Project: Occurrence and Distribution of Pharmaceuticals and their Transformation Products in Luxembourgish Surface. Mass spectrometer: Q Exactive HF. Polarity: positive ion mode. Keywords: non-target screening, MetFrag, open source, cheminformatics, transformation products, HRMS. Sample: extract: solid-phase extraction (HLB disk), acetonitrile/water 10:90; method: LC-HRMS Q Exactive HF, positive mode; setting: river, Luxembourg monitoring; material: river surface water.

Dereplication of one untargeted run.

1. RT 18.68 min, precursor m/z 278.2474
+++ (over 50%): 81.0700 [C6H9+], 95.0857 [C7H11+], 243.2109 [C18H27+ (loss of H2O + NH3)], 261.2214 [C18H29O+ (loss of NH3)]
++ (10 to 50%): 67.0544 [C5H7+], 93.0700 [C7H9+], 109.1014 [C8H13+], 121.1013 [C9H13+], 123.1170 [C9H15+], 135.1170 [C10H15+], 149.1327 [C11H17+], 163.1483 [C12H19+], 177.1639 [C13H21+], 278.2477 [C18H32NO+ precursor]
Call: Composition C18H32NO+; not identified further. (p = 0.96)

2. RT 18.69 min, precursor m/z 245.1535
+++ (over 50%): 143.0857 [C11H11+], 157.1013 [C12H13+ (loss of C4H8O2)]
++ (10 to 50%): 129.0699 [C10H9+], 155.0857 [C12H11+ (loss of C4H10O2)], 171.1169 [C13H15+ (loss of C3H6O2)], 185.1326 [C14H17+ (loss of C2H4O2)], 213.1275 [C15H17O+ (loss of CH4O)]
+ (up to 10%): 135.0805, 181.1013 [C14H13+ (loss of C2H8O2)], 195.1171, 199.1120 [C14H15O+ (loss of C2H6O)], 245.1532 [C16H21O2+ precursor]
Call: Composition C16H21O2+; not identified further. (p = 0.99)

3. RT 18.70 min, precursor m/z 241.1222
+++ (over 50%): 213.1273 [C15H17O+ (loss of CO)]
++ (10 to 50%): 69.0336 [C4H5O+], 171.0805 [C12H11O+ (loss of C4H6O)], 185.1325 [C14H17+ (loss of C2O2)], 241.1221 [C16H17O2+ precursor]
+ (up to 10%): 91.0543 [C7H7+], 105.0700 [C8H9+], 129.0699 [C10H9+], 143.0856 [C11H11+ (loss of C5H6O2)], 171.1168 [C13H15+ (loss of C3H2O2)], 195.1169 [C15H15+ (loss of CH2O2)]
Call: Composition C16H17O2+; not identified further. (p = 1.00)

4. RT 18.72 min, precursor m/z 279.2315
+++ (over 50%): 67.0544 [C5H7+], 81.0700 [C6H9+], 95.0856 [C7H11+], 109.1013 [C8H13+], 279.2318 [C18H31O2+ precursor]
++ (10 to 50%): 57.0701 [C4H9+], 69.0700 [C5H9+], 93.0700 [C7H9+], 107.0856 [C8H11+], 121.1013 [C9H13+], 123.1169 [C9H15+], 135.1169 [C10H15+], 137.1326 [C10H17+], 261.2212 [C18H29O+ (loss of H2O)]
Call: Composition C18H31O2+; not identified further. Class: Fatty Acyls. (p = 1.00)

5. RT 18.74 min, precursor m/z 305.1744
+++ (over 50%): 213.1277 [C15H17O+ (loss of C3H8O3)], 241.1224 [C16H17O2+ (loss of C2H8O2)]
++ (10 to 50%): 69.0337 [C4H5O+], 105.0702 [C8H9+], 143.0858 [C11H11+], 157.1013 [C12H13+], 171.1171 [C13H15+], 185.1328 [C14H17+], 199.1120 [C14H15O+]
+ (up to 10%): 208.8329
Call: Composition C18H25O4+; not identified further. (p = 0.99)

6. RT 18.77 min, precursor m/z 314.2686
+++ (over 50%): 57.0701 [C4H9+], 81.0700 [C6H9+], 95.0857 [C7H11+], 121.1013 [C9H13+], 141.1275 [C9H17O+], 261.2213 [C18H29O+ (loss of 2 H2O + NH3)], 279.2320 [C18H31O2+ (loss of H2O + NH3)]
++ (10 to 50%): 67.0544 [C5H7+], 71.0856 [C5H11+], 109.1013 [C8H13+], 123.1169 [C9H15+], 135.1169 [C10H15+], 155.1431 [C10H19O+], 243.2106 [C18H27+ (loss of H9NO3)]
Call: Composition C18H36NO3+; not identified further. (p = 1.00)

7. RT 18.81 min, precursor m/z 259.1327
+++ (over 50%): 157.1013 [C12H13+], 199.1119 [C14H15O+ (loss of C2H4O2)], 227.1067 [C15H15O2+ (loss of CH4O)]
++ (10 to 50%): 55.0181 [C3H3O+], 143.0857 [C11H11+], 171.1169 [C13H15+ (loss of C3H4O3)], 181.1013 [C14H13+ (loss of C2H6O3)], 259.1328 [C16H19O3+ precursor]
+ (up to 10%): 105.0700, 129.0700 [C10H9+], 167.0857 [C13H11+ (loss of C3H8O3)], 171.0806 [C12H11O+ (loss of C4H8O2)], 185.0963 [C13H13O+ (loss of C3H6O2)], 209.0962
Call: Composition C16H19O3+; not identified further. (p = 1.00)

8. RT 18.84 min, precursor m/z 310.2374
+++ (over 50%): 247.2057 [C17H27O+ (loss of CH5NO2)], 275.2006 [C18H27O2+ (loss of H2O + NH3)], 293.2110 [C18H29O3+ (loss of NH3)]
++ (10 to 50%): 57.0702 [C4H9+], 69.0699 [C5H9+], 71.0856 [C5H11+], 81.0700 [C6H9+], 107.0860 [C8H11+], 127.1120 [C8H15O+], 135.0806 [C9H11O+], 141.1277 [C9H17O+], 149.0963 [C10H13O+], 179.1434 [C12H19O+], 310.2364 [C18H32NO3+ precursor]
Call: Composition C18H32NO3+; not identified further. (p = 0.96)

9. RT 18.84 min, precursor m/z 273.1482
+++ (over 50%): 157.1014 [C12H13+], 213.1276 [C15H17O+ (loss of C2H4O2)], 227.1068 [C15H15O2+ (loss of C2H6O)]
++ (10 to 50%): 55.0181 [C3H3O+], 69.0336 [C4H5O+], 105.0701 [C8H9+], 143.0857 [C11H11+], 171.1170 [C13H15+], 185.1328 [C14H17+ (loss of C3H4O3)], 199.1120 [C14H15O+ (loss of C3H6O2)], 241.1225 [C16H17O2+ (loss of CH4O)]
+ (up to 10%): 171.0806 [C12H11O+], 195.1172 [C15H15+ (loss of C2H6O3)], 273.1484 [C17H21O3+ precursor]
Call: Composition C17H21O3+; not identified further. (p = 0.99)

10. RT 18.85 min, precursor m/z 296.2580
+++ (over 50%): 57.0701 [C4H9+], 71.0856 [C5H11+], 81.0700 [C6H9+], 95.0857 [C7H11+], 121.1013 [C9H13+], 155.1432 [C10H19O+], 261.2213 [C18H29O+ (loss of H2O + NH3)], 279.2320 [C18H31O2+ (loss of NH3)]
++ (10 to 50%): 67.0544 [C5H7+], 85.1013 [C6H13+], 107.0857 [C8H11+], 109.1013 [C8H13+], 135.1169 [C10H15+], 141.1275 [C9H17O+]
Call: Composition C18H34NO2+; not identified further. (p = 1.00)

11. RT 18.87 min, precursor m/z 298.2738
+++ (over 50%): 57.0701 [C4H9+], 69.0700 [C5H9+], 71.0857 [C5H11+], 81.0700 [C6H9+], 83.0856 [C6H11+], 95.0857 [C7H11+], 97.1014 [C7H13+], 109.1014 [C8H13+], 141.1275 [C9H17O+], 155.1432 [C10H19O+]
++ (10 to 50%): 111.1170 [C8H15+], 123.1169 [C9H15+], 133.1013 [C10H13+], 245.2266 [C18H29+ (loss of 2 H2O + NH3)]
Call: Composition C18H36NO2+; not identified further. (p = 1.00)

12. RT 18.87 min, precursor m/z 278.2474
+++ (over 50%): 81.0700 [C6H9+], 95.0857 [C7H11+], 121.1013 [C9H13+], 243.2109 [C18H27+ (loss of H2O + NH3)], 261.2214 [C18H29O+ (loss of NH3)]
++ (10 to 50%): 67.0544 [C5H7+], 93.0701 [C7H9+], 109.1013 [C8H13+], 123.1170 [C9H15+], 135.1170 [C10H15+], 163.1484 [C12H19+], 177.1640 [C13H21+], 219.2109 [C16H27+ (loss of C2H5NO)], 278.2476 [C18H32NO+ precursor]
Call: Composition C18H32NO+; not identified further. (p = 0.96)

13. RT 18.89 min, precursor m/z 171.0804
+++ (over 50%): 143.0857 [C11H11+ (loss of CO)], 171.0807 [C12H11O+ precursor]
++ (10 to 50%): 129.0700 [C10H9+ (loss of C2H2O)]
+ (up to 10%): 91.0543 [C7H7+ (loss of C5H4O)], 128.0621, 142.0779, 156.0935
Call: Composition C12H11O+; not identified further. (p = 1.00)

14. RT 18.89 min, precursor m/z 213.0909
+++ (over 50%): 143.0856 [C11H11+ (loss of C3H2O2)], 157.1013 [C12H13+ (loss of C2O2)], 185.1326, 213.0912 [C14H13O2+ precursor]
++ (10 to 50%): 91.0543 [C7H7+], 167.0856 [C13H11+ (loss of CH2O2)], 171.0805 [C12H11O+ (loss of C2H2O)], 185.0963 [C13H13O+ (loss of CO)], 195.0806 [C14H11O+ (loss of H2O)], 195.1169
+ (up to 10%): 55.0181 [C3H3O+], 105.0700 [C8H9+], 129.0699 [C10H9+ (loss of C4H4O2)], 171.1168
Call: Composition C14H13O2+; not identified further. (p = 1.00)

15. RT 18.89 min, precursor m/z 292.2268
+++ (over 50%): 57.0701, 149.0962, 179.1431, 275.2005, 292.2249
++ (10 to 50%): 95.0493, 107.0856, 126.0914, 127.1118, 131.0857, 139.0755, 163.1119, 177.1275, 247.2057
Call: Unassigned.

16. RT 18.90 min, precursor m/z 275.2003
+++ (over 50%): 179.1432 [C12H19O+ (loss of C6H8O)], 247.2057 [C17H27O+ (loss of CO)], 275.2005 [C18H27O2+ precursor]
++ (10 to 50%): 57.0701 [C4H9+], 81.0700 [C6H9+], 95.0492 [C6H7O+], 95.0856 [C7H11+], 107.0492 [C7H7O+], 127.1119 [C8H15O+], 131.0857 [C10H11+], 149.0963 [C10H13O+], 177.1276 [C12H17O+ (loss of C6H10O)], 231.1745 [C16H23O+ (loss of C2H4O)], 257.1900 [C18H25O+ (loss of H2O)]
Call: Composition C18H27O2+; not identified further. (p = 1.00)

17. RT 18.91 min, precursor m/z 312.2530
+++ (over 50%): 57.0702 [C4H9+], 81.0700 [C6H9+], 127.1119 [C8H15O+], 169.1226 [C10H17O2+], 187.1330 [C10H19O3+], 277.2165 [C18H29O2+ (loss of H2O + NH3)]
++ (10 to 50%): 67.0543 [C5H7+], 85.0649 [C5H9O+], 95.0857 [C7H11+], 109.1014 [C8H13+], 123.1169 [C9H15+], 125.0962 [C8H13O+], 151.1121 [C10H15O+], 170.1178 [C9H16NO2+]
Call: Composition C18H34NO3+; not identified further. (p = 1.00)

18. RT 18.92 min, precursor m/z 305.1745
+++ (over 50%): 69.0337 [C4H5O+], 157.1015 [C12H13+], 199.1118 [C14H15O+], 213.1274 [C15H17O+ (loss of C3H8O3)], 227.1068 [C15H15O2+ (loss of C3H10O2)], 241.1222 [C16H17O2+ (loss of C2H8O2)], 305.1732 [C18H25O4+ precursor]
++ (10 to 50%): 105.0699 [C8H9+], 109.1014 [C8H13+], 121.1014 [C9H13+], 143.0859 [C11H11+], 171.1171 [C13H15+], 185.1327 [C14H17+], 245.1328
Call: Composition C18H25O4+; not identified further. (p = 0.99).
Structure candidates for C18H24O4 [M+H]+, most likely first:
COC(=O)C(C(=O)OC)=C1C=C2C=C(C)CCC2C(C)(C)C1 8%
COC(=O)CC1C(CC(=O)OC)C2CC1C1C3C=CC(C3)C21 4%
COC(=O)CC1C2CC3C(CC(=O)OC)C4CC1C1C2C3C41 3%
not listed 85%

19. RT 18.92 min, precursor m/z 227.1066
+++ (over 50%): 199.1119 [C14H15O+ (loss of CO)], 227.1067 [C15H15O2+ precursor]
++ (10 to 50%): 55.0181 [C3H3O+], 171.0806 [C12H11O+ (loss of C3H4O)], 171.1169 [C13H15+ (loss of C2O2)], 181.1013 [C14H13+ (loss of CH2O2)], 209.0962 [C15H13O+ (loss of H2O)]
+ (up to 10%): 69.0336 [C4H5O+], 90.9768, 129.0700 [C10H9+ (loss of C5H6O2)], 143.0857 [C11H11+ (loss of C4H4O2)], 157.1013 [C12H13+ (loss of C3H2O2)], 167.0856 [C13H11+ (loss of C2H4O2)], 185.0963 [C13H13O+ (loss of C2H2O)]
Call: Composition C15H15O2+; not identified further. (p = 1.00)

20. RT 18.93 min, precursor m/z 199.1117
+++ (over 50%): 199.1120 [C14H15O+ precursor]
++ (10 to 50%): 129.0700 [C10H9+ (loss of C4H6O)], 143.0856 [C11H11+ (loss of C3H4O)], 157.1013 [C12H13+ (loss of C2H2O)], 171.0806 [C12H11O+ (loss of C2H4)], 171.1169 [C13H15+ (loss of CO)], 181.1013 [C14H13+ (loss of H2O)]
+ (up to 10%): 69.0700 [C5H9+], 91.0543 [C7H7+], 155.0856 [C12H11+ (loss of C2H4O)], 157.0650 [C11H9O+ (loss of C3H6)], 158.0728 [C11H10O+•], 166.0779, 184.0884
Call: Composition C14H15O+; not identified further. (p = 1.00)

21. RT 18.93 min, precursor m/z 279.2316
+++ (over 50%): 57.0701 [C4H9+], 67.0544 [C5H7+], 71.0856 [C5H11+], 81.0700 [C6H9+], 95.0857 [C7H11+], 105.0337 [C7H5O+], 121.1013 [C9H13+], 159.0806, 279.2318 [C18H31O2+ precursor]
++ (10 to 50%): 107.0857 [C8H11+], 109.1013 [C8H13+], 131.0857 [C10H11+], 155.1431 [C10H19O+], 261.2214 [C18H29O+ (loss of H2O)]
Call: Composition C18H31O2+; not identified further. (p = 1.00)

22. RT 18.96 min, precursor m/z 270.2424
+++ (over 50%): 57.0701 [C4H9+], 127.1119 [C8H15O+]
++ (10 to 50%): 69.0700 [C5H9+], 81.0700 [C6H9+], 83.0856 [C6H11+], 95.0857 [C7H11+], 97.1013 [C7H13+], 109.1014 [C8H13+], 113.0961 [C7H13O+], 123.1170 [C9H15+], 133.1014 [C10H13+], 135.1169 [C10H15+], 217.1953 [C16H25+ (loss of 2 H2O + NH3)], 235.2061 [C16H27O+ (loss of H2O + NH3)]
Call: Composition C16H32NO2+; not identified further. (p = 0.99)

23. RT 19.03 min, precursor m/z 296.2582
+++ (over 50%): 81.0700 [C6H9+], 95.0857 [C7H11+], 109.1014 [C8H13+], 121.1014 [C9H13+], 135.1170 [C10H15+], 261.2215 [C18H29O+ (loss of H2O + NH3)], 279.2320 [C18H31O2+ (loss of NH3)]
++ (10 to 50%): 57.0702 [C4H9+], 67.0544 [C5H7+], 83.0857 [C6H11+], 107.0857 [C8H11+], 123.1170 [C9H15+], 149.1328 [C11H17+], 243.2107 [C18H27+ (loss of 2 H2O + NH3)]
Call: Composition C18H34NO2+; not identified further. (p = 1.00)

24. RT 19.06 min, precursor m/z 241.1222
+++ (over 50%): 213.1275 [C15H17O+ (loss of CO)]
++ (10 to 50%): 69.0336 [C4H5O+], 171.0805 [C12H11O+ (loss of C4H6O)], 185.1326 [C14H17+ (loss of C2O2)], 241.1223 [C16H17O2+ precursor]
+ (up to 10%): 91.0543 [C7H7+], 105.0700 [C8H9+], 129.0699, 143.0857 [C11H11+ (loss of C5H6O2)], 171.1169 [C13H15+ (loss of C3H2O2)], 195.1169 [C15H15+ (loss of CH2O2)]
Call: Composition C16H17O2+; not identified further. (p = 1.00)

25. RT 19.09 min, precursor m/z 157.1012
+++ (over 50%): 157.1014 [C12H13+ precursor]
++ (10 to 50%): 129.0700 [C10H9+ (loss of C2H4)], 142.0779 [C11H10+•]
+ (up to 10%): 108.9412, 110.9568, 115.0546 [C9H7+ (loss of C3H6)], 124.9376, 124.9725, 128.0621, 141.0698 [C11H9+ (loss of CH4)]
Call: Composition C12H13+; not identified further. (p = 1.00)

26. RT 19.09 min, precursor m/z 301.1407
+++ (over 50%): 301.1414 [C16H22NaO4+ precursor]
+ (up to 10%): 62.9820, 81.0700 [C6H9+], 95.0858 [C7H11+], 109.1014 [C8H13+], 147.1171 [C11H15+], 171.0056, 189.0164 [C8H6NaO4+], 245.0783 [C12H14NaO4+ (loss of C4H8)], 255.2111, 269.1544, 283.1691, 283.2065, 287.1643
Call: Composition C16H22NaO4+; not identified further. (p = 0.97).
Structure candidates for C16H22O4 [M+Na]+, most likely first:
Diisobutyl phthalate, CC(C)COC(=O)c1ccccc1C(=O)OCC(C)C 10%
not listed 90%

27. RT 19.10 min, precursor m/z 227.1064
+++ (over 50%): 199.1120 [C14H15O+ (loss of CO)], 227.1069 [C15H15O2+ precursor]
++ (10 to 50%): 55.0181 [C3H3O+], 69.0337 [C4H5O+], 90.9768, 171.0806 [C12H11O+ (loss of C3H4O)], 171.1170 [C13H15+ (loss of C2O2)], 181.1014 [C14H13+ (loss of CH2O2)], 209.0964 [C15H13O+ (loss of H2O)]
+ (up to 10%): 129.0700 [C10H9+ (loss of C5H6O2)], 143.0857 [C11H11+ (loss of C4H4O2)], 157.1015 [C12H13+ (loss of C3H2O2)], 167.0857 [C13H11+ (loss of C2H4O2)], 185.0964 [C13H13O+ (loss of C2H2O)]
Call: Composition C15H15O2+; not identified further. (p = 1.00)

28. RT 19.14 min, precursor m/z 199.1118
+++ (over 50%): 199.1122 [C14H15O+ precursor]
++ (10 to 50%): 129.0700 [C10H9+ (loss of C4H6O)], 143.0858 [C11H11+ (loss of C3H4O)], 157.1014 [C12H13+ (loss of C2H2O)], 171.1170 [C13H15+ (loss of CO)], 181.1014 [C14H13+ (loss of H2O)]
+ (up to 10%): 69.0700 [C5H9+], 74.0965, 91.0544 [C7H7+], 141.0700 [C11H9+ (loss of C3H6O)], 155.0857 [C12H11+ (loss of C2H4O)], 157.0649 [C11H9O+ (loss of C3H6)], 158.0728 [C11H10O+•], 171.0807 [C12H11O+ (loss of C2H4)]
Call: Composition C14H15O+; not identified further. (p = 1.00)

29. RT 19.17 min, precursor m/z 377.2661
+++ (over 50%): 289.2504 [C18H34NaO+ (loss of C3H4O3)], 359.2559 [C21H36NaO3+ (loss of H2O)], 377.2666 [C21H38NaO4+ precursor]
++ (10 to 50%): 111.0054 [C3H4NaO3+], 315.2661 [C20H36NaO+ (loss of CH2O3)], 331.2610 [C20H36NaO2+ (loss of CH2O2)]
Call: Likely formula C21H38O4 ([M+Na]+, ion C21H38NaO4+). (p = 0.98).
Structure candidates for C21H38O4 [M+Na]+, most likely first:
Rioprostil, CCCCC(C)(O)CC=CC1C(O)CC(=O)C1CCCCCCCO 12%
CCCCC(CC)CC(C)=CC1(CC)CC(CC)C(CC(=O)O)OO1 6%
not listed 82%

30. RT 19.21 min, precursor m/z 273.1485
+++ (over 50%): 157.1014 [C12H13+], 213.1275 [C15H17O+ (loss of C2H4O2)], 227.1068 [C15H15O2+ (loss of C2H6O)]
++ (10 to 50%): 69.0336 [C4H5O+], 105.0700 [C8H9+], 143.0857 [C11H11+], 171.1171 [C13H15+], 181.1013 [C14H13+ (loss of C3H8O3)], 185.0963 [C13H13O+ (loss of C4H8O2)], 185.1327 [C14H17+ (loss of C3H4O3)], 195.1170 [C15H15+ (loss of C2H6O3)], 199.1120 [C14H15O+ (loss of C3H6O2)], 209.0964 [C15H13O+ (loss of C2H8O2)], 241.1224 [C16H17O2+ (loss of CH4O)]
Call: Composition C17H21O3+; not identified further. (p = 0.99)
